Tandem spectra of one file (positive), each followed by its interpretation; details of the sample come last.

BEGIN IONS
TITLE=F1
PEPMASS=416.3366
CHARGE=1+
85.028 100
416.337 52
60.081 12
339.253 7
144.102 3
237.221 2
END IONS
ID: Lipid: CAR 16:0;O (C23H45NO5, [M+H]+). Retention 306 s.
Peaks:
  m/z 60.081 C3H10N+
  m/z 85.028 C4H5O2+
  m/z 339.253 C20H35O4+ (C3H11NO lost)
  m/z 416.337 C23H46NO5+ (precursor)

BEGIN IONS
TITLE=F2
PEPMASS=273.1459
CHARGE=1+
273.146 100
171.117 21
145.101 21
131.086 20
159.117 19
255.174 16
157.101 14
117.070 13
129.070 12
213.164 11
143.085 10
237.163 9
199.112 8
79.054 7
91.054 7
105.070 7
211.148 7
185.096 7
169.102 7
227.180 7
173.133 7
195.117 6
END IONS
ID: C15H22NaO3+; most likely C15H22O3 as [M+Na]+. No structure assigned. Retention 306 s.
Peaks:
  m/z 79.054 C6H7+
  m/z 91.054 C7H7+
  m/z 105.070 C8H9+
  m/z 117.070 C9H9+
  m/z 129.070 C10H9+
  m/z 131.086 C10H11+
  m/z 143.085 C11H11+
  m/z 145.101 C11H13+
  m/z 157.101 C12H13+
  m/z 159.117 C12H15+
  m/z 169.102 C13H13+
  m/z 171.117 C13H15+
  m/z 173.133 C13H17+
  m/z 185.096 C13H13O+ (C2H9NaO2 lost)
  m/z 195.117 C15H15+ (H7NaO3 lost)
  m/z 199.112 C14H15O+ (CH7NaO2 lost)
  m/z 273.146 C15H22NaO3+ (precursor)

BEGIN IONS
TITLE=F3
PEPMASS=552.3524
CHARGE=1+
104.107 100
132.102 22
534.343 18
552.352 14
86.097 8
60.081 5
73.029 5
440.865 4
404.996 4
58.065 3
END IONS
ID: The ion is best explained as C30H50NO8+. Retention 309 s.
Peaks:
  m/z 60.081 C3H10N+
  m/z 73.029 C3H5O2+
  m/z 86.097 C5H12N+
  m/z 104.107 C5H14NO+
  m/z 132.102 C6H14NO2+
  m/z 534.343 C30H48NO7+ (H2O lost)
  m/z 552.352 C30H50NO8+ (precursor)

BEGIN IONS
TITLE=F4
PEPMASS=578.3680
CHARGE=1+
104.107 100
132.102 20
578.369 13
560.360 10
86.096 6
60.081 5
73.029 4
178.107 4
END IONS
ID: Tentative composition C32H52NO8+. Retention 311 s.
Peaks:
  m/z 60.081 C3H10N+
  m/z 73.029 C3H5O2+
  m/z 86.096 C5H12N+
  m/z 104.107 C5H14NO+
  m/z 132.102 C6H14NO2+
  m/z 560.360 C32H50NO7+ (H2O lost)
  m/z 578.369 C32H52NO8+ (precursor)

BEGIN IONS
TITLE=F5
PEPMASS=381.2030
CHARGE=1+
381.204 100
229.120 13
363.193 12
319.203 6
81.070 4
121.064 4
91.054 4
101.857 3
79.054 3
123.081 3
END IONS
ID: C22H30NaO4+; most likely C22H30O4 as [M+Na]+. No structure assigned. Class: Fatty Acyls. Retention 312 s.
Structure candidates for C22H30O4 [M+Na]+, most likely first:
  20-epi-20-A4-NeuroP, CCC(O)C=CC1C=CC(=O)C1CC=CCC=CCC=CCCC(=O)O, p=17%
  CCC=CCC1C(=O)C=CC1C=CC(O)CC=CCC=CCCC(=O)O, p=8%
  CCC=CCC1C=CC(=O)C1C=CC(O)CC=CCC=CCCC(=O)O, p=8%
  13-epi-13-A4-NeuroP, CCC1C=CC(=O)C1C=CC(O)CC=CCC=CCC=CCCC(=O)O, p=6%
  13-epi-13-J4-NeuroP, CCC1C(=O)C=CC1C=CC(O)CC=CCC=CCC=CCCC(=O)O, p=6%
  something else, p=55%
Peaks:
  m/z 79.054 C6H7+
  m/z 81.070 C6H9+
  m/z 91.054 C7H7+
  m/z 121.064 C8H9O+
  m/z 123.081 C8H11O+
  m/z 229.120 C13H18NaO2+
  m/z 319.203 C21H28NaO+ (CH2O3 lost)
  m/z 363.193 C22H28NaO3+ (H2O lost)
  m/z 381.204 C22H30NaO4+ (precursor)

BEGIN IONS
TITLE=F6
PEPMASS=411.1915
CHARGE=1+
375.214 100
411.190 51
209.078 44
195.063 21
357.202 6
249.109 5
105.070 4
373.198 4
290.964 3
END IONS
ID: Unassigned. Retention 319 s.

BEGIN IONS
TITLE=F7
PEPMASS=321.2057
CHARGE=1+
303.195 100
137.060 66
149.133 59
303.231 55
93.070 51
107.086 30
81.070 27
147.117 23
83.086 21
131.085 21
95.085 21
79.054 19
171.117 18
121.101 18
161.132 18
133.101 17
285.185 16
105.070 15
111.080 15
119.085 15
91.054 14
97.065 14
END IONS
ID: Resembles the [M+H-2H2O]+ spectrum of FA 18:2;O3 (m/z 293.2111); the precursor differs by +CO. Ion formula C19H29O4+. The link is tentative. Retention 328 s.
Peaks:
  m/z 79.054 C6H7+
  m/z 81.070 C6H9+
  m/z 83.086 C6H11+
  m/z 91.054 C7H7+
  m/z 93.070 C7H9+
  m/z 95.085 C7H11+
  m/z 97.065 C6H9O+
  m/z 105.070 C8H9+
  m/z 107.086 C8H11+
  m/z 111.080 C7H11O+
  m/z 119.085 C9H11+
  m/z 121.101 C9H13+
  m/z 131.085 C10H11+
  m/z 133.101 C10H13+
  m/z 137.060 C8H9O2+
  m/z 147.117 C11H15+
  m/z 149.133 C11H17+
  m/z 161.132 C12H17+
  m/z 171.117 C13H15+
  m/z 285.185 C19H25O2+ (2 H2O lost)
  m/z 303.195 C19H27O3+ (H2O lost)

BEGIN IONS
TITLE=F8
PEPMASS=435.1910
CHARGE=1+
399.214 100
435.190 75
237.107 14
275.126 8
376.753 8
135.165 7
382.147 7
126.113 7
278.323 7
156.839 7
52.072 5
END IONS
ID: Unknown. Retention 331 s.

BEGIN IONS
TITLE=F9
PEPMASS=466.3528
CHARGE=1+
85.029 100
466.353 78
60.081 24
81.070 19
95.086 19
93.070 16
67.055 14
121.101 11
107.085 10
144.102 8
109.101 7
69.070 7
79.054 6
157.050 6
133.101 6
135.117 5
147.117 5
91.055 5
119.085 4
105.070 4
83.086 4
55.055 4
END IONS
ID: Level 3: CAR 20:3;O | C27H47NO5 | [M+H]+. Retention 337 s.
Peaks:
  m/z 55.055 C4H7+
  m/z 60.081 C3H10N+
  m/z 67.055 C5H7+
  m/z 69.070 C5H9+
  m/z 79.054 C6H7+
  m/z 81.070 C6H9+
  m/z 83.086 C6H11+
  m/z 85.029 C4H5O2+
  m/z 91.055 C7H7+
  m/z 93.070 C7H9+
  m/z 95.086 C7H11+
  m/z 105.070 C8H9+
  m/z 107.085 C8H11+
  m/z 109.101 C8H13+
  m/z 119.085 C9H11+
  m/z 121.101 C9H13+
  m/z 133.101 C10H13+
  m/z 135.117 C10H15+
  m/z 144.102 C7H14NO2+
  m/z 147.117 C11H15+
  m/z 157.050 C7H9O4+
  m/z 466.353 C27H48NO5+ (precursor)

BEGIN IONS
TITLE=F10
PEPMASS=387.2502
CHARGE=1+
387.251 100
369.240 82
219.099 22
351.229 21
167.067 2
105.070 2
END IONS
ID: Composition C22H36NaO4+; not identified further. Retention 348 s.
Structure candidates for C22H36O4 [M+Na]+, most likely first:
  Ciprostene (calcium salt), CCCCCC(O)C=CC1C(O)CC2(C)CC(=CCCCC(=O)O)CC12, p=14%
  something else, p=86%
Peaks:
  m/z 219.099 C11H16NaO3+
  m/z 369.240 C22H34NaO3+ (H2O lost)
  m/z 387.251 C22H36NaO4+ (precursor)

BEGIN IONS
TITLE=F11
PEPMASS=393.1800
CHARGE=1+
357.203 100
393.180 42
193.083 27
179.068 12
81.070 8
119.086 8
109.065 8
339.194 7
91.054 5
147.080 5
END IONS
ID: C20H31ClNaO4+; most likely C20H31ClO4 as [M+Na]+. No structure assigned. Retention 351 s.
Structure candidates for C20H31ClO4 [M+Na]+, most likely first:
  CCC=CCC=CCC(O)C=CC(Cl)C(O)CC=CCCCC(=O)O, p=9%
  CCC=CCC=CCC(O)C(Cl)C=CC(O)CC=CCCCC(=O)O, p=5%
  CCC(Cl)C1CC2OC2C1C=CCC1OC1CCCCCCC(=O)O (in silico), p=4%
  something else, p=82%
Peaks:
  m/z 81.070 C6H9+
  m/z 91.054 C7H7+
  m/z 109.065 C7H9O+
  m/z 119.086 C9H11+
  m/z 147.080 C10H11O+
  m/z 179.068 C8H12NaO3+
  m/z 193.083 C9H14NaO3+
  m/z 357.203 C20H30NaO4+ (HCl lost)
  m/z 393.180 C20H31ClNaO4+ (precursor)

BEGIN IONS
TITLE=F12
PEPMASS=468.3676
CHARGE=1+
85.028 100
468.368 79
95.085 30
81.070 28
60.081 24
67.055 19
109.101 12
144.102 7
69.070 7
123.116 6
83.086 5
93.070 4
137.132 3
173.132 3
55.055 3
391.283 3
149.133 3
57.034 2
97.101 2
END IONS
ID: CAR 20:2;O, C27H49NO5, [M+H]+; acylcarnitine by its class-specific fragments. Retention 352 s.
Peaks:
  m/z 60.081 C3H10N+
  m/z 67.055 C5H7+
  m/z 69.070 C5H9+
  m/z 81.070 C6H9+
  m/z 83.086 C6H11+
  m/z 85.028 C4H5O2+
  m/z 93.070 C7H9+
  m/z 95.085 C7H11+
  m/z 109.101 C8H13+
  m/z 123.116 C9H15+
  m/z 144.102 C7H14NO2+
  m/z 468.368 C27H50NO5+ (precursor)

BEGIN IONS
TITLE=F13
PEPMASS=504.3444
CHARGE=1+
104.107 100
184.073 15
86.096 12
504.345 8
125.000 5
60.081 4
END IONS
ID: C26H51NO6P+; most likely C26H50NO6P as [M+H]+. No structure assigned. Class: Glycerophospholipids. Retention 355 s.
Peaks:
  m/z 60.081 C3H10N+
  m/z 86.096 C5H12N+
  m/z 104.107 C5H14NO+
  m/z 125.000 C2H6O4P+
  m/z 184.073 C5H15NO4P+
  m/z 504.345 C26H51NO6P+ (precursor)

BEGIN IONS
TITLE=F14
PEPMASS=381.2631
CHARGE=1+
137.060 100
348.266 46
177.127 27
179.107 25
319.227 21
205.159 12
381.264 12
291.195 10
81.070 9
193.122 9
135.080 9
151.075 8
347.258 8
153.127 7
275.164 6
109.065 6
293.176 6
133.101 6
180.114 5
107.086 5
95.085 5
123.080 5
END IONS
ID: Composition C22H37O5+; not identified further. Another ion of the same compound would help confirm this. Retention 359 s.
Peaks:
  m/z 81.070 C6H9+
  m/z 95.085 C7H11+
  m/z 107.086 C8H11+
  m/z 109.065 C7H9O+
  m/z 123.080 C8H11O+
  m/z 133.101 C10H13+
  m/z 135.080 C9H11O+
  m/z 137.060 C8H9O2+
  m/z 151.075 C9H11O2+
  m/z 153.127 C10H17O+
  m/z 177.127 C12H17O+
  m/z 179.107 C11H15O2+
  m/z 193.122 C12H17O2+
  m/z 205.159 C14H21O+
  m/z 291.195 C18H27O3+ (C4H10O2 lost)
  m/z 293.176 C17H25O4+ (C5H12O lost)
  m/z 319.227 C20H31O3+ (C2H6O2 lost)
  m/z 381.264 C22H37O5+ (precursor)

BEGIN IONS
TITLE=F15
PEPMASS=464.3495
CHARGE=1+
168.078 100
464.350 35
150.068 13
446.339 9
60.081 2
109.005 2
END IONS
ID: Composition C24H51NO5P+; not identified further. Retention 365 s.
Peaks:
  m/z 168.078 C5H15NO3P+
  m/z 446.339 C24H49NO4P+ (H2O lost)
  m/z 464.350 C24H51NO5P+ (precursor)

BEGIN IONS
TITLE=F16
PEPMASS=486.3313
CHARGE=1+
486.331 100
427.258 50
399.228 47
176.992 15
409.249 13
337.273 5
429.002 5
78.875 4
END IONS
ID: Composition C24H50NNaO5P+; not identified further. Another ion of the same compound would help confirm this. Retention 368 s.
Peaks:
  m/z 176.992 C3H7NaO5P+
  m/z 399.228 C19H37NaO5P+ (C5H13N lost)
  m/z 427.258 C21H41NaO5P+ (C3H9N lost)
  m/z 486.331 C24H50NNaO5P+ (precursor)

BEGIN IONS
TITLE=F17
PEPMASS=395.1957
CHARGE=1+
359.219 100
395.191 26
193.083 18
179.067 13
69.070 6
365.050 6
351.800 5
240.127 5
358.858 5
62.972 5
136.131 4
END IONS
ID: C20H33ClNaO4+; most likely C20H33ClO4 as [M+Na]+. No structure assigned. Retention 374 s.
Structure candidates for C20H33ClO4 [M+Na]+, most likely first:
  CCCCCC=CCC(O)C=CC(Cl)C(O)CC=CCCCC(=O)O (in silico), p=13%
  something else, p=87%
Peaks:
  m/z 69.070 C5H9+
  m/z 179.067 C8H12NaO3+
  m/z 193.083 C9H14NaO3+
  m/z 359.219 C20H32NaO4+ (HCl lost)

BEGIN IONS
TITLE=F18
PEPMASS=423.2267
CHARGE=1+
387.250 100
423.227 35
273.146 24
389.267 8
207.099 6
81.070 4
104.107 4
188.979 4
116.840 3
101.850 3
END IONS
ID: C22H37ClNaO4+; most likely C22H37ClO4 as [M+Na]+. No structure assigned. Class: Fatty Acyls. Retention 392 s.
Structure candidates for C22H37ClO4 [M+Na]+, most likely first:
  nocloprost, CCCCC(C)(C)C(O)C=CC1C(O)CC(Cl)C1CC=CCCCC(=O)O, p=20%
  CCCCCC(C)(O)C=CC1C(O)CC(Cl)C1CC=CCCCC(=O)OC, p=12%
  something else, p=68%
Peaks:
  m/z 81.070 C6H9+
  m/z 207.099 C10H16NaO3+
  m/z 273.146 C15H22NaO3+
  m/z 387.250 C22H36NaO4+ (HCl lost)
  m/z 423.227 C22H37ClNaO4+ (precursor)

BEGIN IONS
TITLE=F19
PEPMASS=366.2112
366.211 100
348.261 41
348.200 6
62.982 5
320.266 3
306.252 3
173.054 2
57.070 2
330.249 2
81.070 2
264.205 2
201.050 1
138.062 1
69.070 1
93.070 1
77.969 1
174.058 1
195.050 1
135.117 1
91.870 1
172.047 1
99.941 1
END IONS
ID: No annotation. Retention 396 s.

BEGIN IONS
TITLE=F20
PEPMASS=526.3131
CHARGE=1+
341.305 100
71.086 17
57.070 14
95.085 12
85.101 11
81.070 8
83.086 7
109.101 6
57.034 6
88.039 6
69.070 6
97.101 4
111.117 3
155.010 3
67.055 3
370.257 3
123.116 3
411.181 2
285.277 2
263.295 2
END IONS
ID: Composition C24H49NO9P+; not identified further. Class: Glycerophospholipids. Retention 398 s.
Peaks:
  m/z 57.034 C3H5O+
  m/z 57.070 C4H9+
  m/z 69.070 C5H9+
  m/z 71.086 C5H11+
  m/z 81.070 C6H9+
  m/z 83.086 C6H11+
  m/z 85.101 C6H13+
  m/z 88.039 C3H6NO2+
  m/z 95.085 C7H11+
  m/z 97.101 C7H13+
  m/z 109.101 C8H13+
  m/z 341.305 C21H41O3+

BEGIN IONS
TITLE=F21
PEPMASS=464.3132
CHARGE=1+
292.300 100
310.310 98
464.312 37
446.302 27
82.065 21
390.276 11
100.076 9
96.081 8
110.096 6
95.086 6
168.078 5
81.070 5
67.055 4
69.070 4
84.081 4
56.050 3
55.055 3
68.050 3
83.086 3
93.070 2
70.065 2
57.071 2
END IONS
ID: [M+H]+ of C23H46NO6P. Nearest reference: LPE O-18:2; the fit is partial. Belongs to ether lysophosphatidylethanolamine. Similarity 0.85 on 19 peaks. Retention 399 s.
Peaks:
  m/z 70.065 C4H8N+
  m/z 81.070 C6H9+
  m/z 82.065 C5H8N+
  m/z 83.086 C6H11+
  m/z 84.081 C5H10N+
  m/z 93.070 C7H9+
  m/z 95.086 C7H11+
  m/z 96.081 C6H10N+
  m/z 110.096 C7H12N+
  m/z 292.300 C20H38N+
  m/z 310.310 C20H40NO+
  m/z 390.276 C20H41NO4P+ (C3H6O2 lost)
  m/z 446.302 C23H45NO5P+ (H2O lost)
  m/z 464.312 C23H47NO6P+ (precursor)

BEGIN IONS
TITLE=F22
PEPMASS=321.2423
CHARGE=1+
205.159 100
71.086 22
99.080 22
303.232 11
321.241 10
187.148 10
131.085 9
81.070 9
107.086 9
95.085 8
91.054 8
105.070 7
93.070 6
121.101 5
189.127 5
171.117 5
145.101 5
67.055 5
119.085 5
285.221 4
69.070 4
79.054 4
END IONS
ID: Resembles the [M+H]+ spectrum of FA 18:3;O (m/z 295.2268); the precursor differs by +C2H2. So [M+H]+ of C20H32O3. Suggests C2H2 more (two carbons and a double bond). Treat the relationship as a lead only. Retention 411 s.
Peaks:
  m/z 67.055 C5H7+
  m/z 69.070 C5H9+
  m/z 71.086 C5H11+
  m/z 79.054 C6H7+
  m/z 81.070 C6H9+
  m/z 91.054 C7H7+
  m/z 93.070 C7H9+
  m/z 95.085 C7H11+
  m/z 99.080 C6H11O+
  m/z 105.070 C8H9+
  m/z 107.086 C8H11+
  m/z 119.085 C9H11+
  m/z 121.101 C9H13+
  m/z 131.085 C10H11+
  m/z 145.101 C11H13+
  m/z 171.117 C13H15+
  m/z 187.148 C14H19+
  m/z 189.127 C13H17O+
  m/z 205.159 C14H21O+
  m/z 303.232 C20H31O2+ (H2O lost)
  m/z 321.241 C20H33O3+ (precursor)

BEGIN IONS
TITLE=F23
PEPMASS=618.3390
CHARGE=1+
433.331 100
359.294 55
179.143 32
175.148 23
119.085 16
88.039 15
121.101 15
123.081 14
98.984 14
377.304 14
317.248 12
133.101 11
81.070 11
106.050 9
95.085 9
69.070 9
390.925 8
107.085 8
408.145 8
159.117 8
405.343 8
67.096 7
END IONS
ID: phosphatidylserine; PS 24:3; C30H52NO10P; [M+H]+. Sum composition; the individual chains are not resolved. Retention 412 s.
Peaks:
  m/z 69.070 C5H9+
  m/z 81.070 C6H9+
  m/z 88.039 C3H6NO2+
  m/z 95.085 C7H11+
  m/z 98.984 H4O4P+
  m/z 106.050 C3H8NO3+
  m/z 107.085 C8H11+
  m/z 119.085 C9H11+
  m/z 121.101 C9H13+
  m/z 123.081 C8H11O+
  m/z 133.101 C10H13+
  m/z 159.117 C12H15+
  m/z 175.148 C13H19+
  m/z 179.143 C12H19O+
  m/z 317.248 C21H33O2+
  m/z 359.294 C24H39O2+
  m/z 377.304 C24H41O3+
  m/z 433.331 C27H45O4+

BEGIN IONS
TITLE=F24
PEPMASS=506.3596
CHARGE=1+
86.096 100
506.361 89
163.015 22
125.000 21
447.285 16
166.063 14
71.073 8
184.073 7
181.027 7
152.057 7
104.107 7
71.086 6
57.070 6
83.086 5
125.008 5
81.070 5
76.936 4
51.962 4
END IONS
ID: Composition C26H53NO6P+; not identified further. Class: Glycerophospholipids. Retention 418 s.
Peaks:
  m/z 57.070 C4H9+
  m/z 71.086 C5H11+
  m/z 81.070 C6H9+
  m/z 83.086 C6H11+
  m/z 86.096 C5H12N+
  m/z 104.107 C5H14NO+
  m/z 125.000 C2H6O4P+
  m/z 163.015 C5H8O4P+
  m/z 166.063 C5H13NO3P+
  m/z 181.027 C5H10O5P+
  m/z 184.073 C5H15NO4P+
  m/z 506.361 C26H53NO6P+ (precursor)

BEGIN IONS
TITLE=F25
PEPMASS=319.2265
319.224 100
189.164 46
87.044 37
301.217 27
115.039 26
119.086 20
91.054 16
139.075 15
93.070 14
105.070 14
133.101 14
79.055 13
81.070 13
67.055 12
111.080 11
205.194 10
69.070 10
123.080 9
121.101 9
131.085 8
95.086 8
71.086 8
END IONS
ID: Not annotated. Retention 421 s.

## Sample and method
Source given for the study: environmental samples
Acquired on: Q Exactive
Preparation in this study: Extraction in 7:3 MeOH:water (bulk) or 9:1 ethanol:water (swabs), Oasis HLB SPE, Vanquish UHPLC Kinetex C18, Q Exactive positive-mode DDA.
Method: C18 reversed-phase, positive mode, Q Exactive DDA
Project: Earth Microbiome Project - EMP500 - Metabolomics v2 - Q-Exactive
